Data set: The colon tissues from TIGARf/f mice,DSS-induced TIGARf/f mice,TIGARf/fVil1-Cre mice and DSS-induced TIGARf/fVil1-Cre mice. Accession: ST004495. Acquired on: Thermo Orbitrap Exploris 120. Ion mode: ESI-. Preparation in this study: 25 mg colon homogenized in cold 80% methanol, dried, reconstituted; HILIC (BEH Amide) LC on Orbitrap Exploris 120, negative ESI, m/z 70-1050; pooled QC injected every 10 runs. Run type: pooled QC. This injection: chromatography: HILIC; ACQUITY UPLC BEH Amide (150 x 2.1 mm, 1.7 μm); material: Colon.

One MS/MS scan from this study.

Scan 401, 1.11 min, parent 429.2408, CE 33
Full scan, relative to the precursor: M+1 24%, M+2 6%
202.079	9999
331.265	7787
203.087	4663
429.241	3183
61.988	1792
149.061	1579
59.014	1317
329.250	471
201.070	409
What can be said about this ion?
The ion is best explained as C22H38O6P-.
Peaks: m/z 429.241 C22H38O6P- precursor; m/z 331.265 C22H35O2-; m/z 149.061 C9H9O2-; m/z 59.014 C2H3O2-
